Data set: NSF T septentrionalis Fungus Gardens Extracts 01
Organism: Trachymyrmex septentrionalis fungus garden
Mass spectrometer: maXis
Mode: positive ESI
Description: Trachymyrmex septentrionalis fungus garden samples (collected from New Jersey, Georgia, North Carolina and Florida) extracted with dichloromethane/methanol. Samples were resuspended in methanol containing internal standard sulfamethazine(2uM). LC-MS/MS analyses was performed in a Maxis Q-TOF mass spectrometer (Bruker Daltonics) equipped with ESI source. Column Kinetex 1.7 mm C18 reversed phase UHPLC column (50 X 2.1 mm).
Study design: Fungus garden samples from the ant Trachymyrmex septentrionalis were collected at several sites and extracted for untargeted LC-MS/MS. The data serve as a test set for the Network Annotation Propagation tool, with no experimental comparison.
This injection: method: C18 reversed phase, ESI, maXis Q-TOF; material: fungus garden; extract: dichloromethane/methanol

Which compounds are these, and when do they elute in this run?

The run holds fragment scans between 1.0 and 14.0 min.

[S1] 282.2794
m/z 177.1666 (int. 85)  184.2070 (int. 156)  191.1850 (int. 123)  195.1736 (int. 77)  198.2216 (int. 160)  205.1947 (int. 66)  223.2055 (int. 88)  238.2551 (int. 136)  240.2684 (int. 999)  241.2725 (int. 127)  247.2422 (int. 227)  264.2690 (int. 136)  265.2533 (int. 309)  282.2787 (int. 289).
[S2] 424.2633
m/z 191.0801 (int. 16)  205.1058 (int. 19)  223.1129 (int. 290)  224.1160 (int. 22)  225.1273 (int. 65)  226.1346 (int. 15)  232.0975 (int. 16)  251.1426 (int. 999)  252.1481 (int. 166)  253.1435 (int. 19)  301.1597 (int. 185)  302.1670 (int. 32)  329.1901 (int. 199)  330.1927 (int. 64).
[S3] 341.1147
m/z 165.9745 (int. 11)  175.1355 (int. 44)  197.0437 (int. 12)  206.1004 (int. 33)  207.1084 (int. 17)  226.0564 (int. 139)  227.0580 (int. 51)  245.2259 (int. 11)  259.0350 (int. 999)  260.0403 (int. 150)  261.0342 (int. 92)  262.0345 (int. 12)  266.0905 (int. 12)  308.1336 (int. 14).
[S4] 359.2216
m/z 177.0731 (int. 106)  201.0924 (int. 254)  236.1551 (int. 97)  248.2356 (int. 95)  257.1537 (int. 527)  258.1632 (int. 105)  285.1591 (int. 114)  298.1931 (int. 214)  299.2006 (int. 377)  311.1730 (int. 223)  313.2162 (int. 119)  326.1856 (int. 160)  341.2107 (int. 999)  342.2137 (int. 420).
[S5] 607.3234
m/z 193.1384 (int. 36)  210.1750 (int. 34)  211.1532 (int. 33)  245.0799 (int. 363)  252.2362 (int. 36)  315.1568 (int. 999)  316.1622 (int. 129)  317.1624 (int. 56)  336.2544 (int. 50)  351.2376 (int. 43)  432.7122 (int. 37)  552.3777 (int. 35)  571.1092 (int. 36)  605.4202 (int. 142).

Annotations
S1 (282.2794): Ion formula C18H36NO+; adduct and structure open. Retention time: 7.98 min.
S2 (424.2633): Likely formula C30H30O ([M+NH4]+, ion C30H34NO+). Retention time: 8.14 min.
Ranked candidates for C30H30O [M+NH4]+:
- 2,4,6-tris(1-phenylethyl)phenol, CC(c1ccccc1)c1cc(C(C)c2ccccc2)c(O)c(C(C)c2ccccc2)c1 (29%)
- 2,3,6-tris(1-phenylethyl)phenol, CC(c1ccccc1)c1ccc(C(C)c2ccccc2)c(C(C)c2ccccc2)c1O (8%)
- 2,4,5-tris(1-phenylethyl)phenol, CC(c1ccccc1)c1cc(C(C)c2ccccc2)c(C(C)c2ccccc2)cc1O (7%)
- other (56%)
S3 (341.1147): Likely formula C19H20N2S2 ([M+H]+, ion C19H21N2S2+). Class: Benzothiazoles. Retention time: 8.14 min.
S4 (359.2216): Ion formula C22H31O4+; adduct and structure open. Retention time: 8.16 min.
S5 (607.3234): Ion formula C34H48NaO8+; adduct and structure open. Class: Benzene and substituted derivatives. Retention time: 7.35 min.
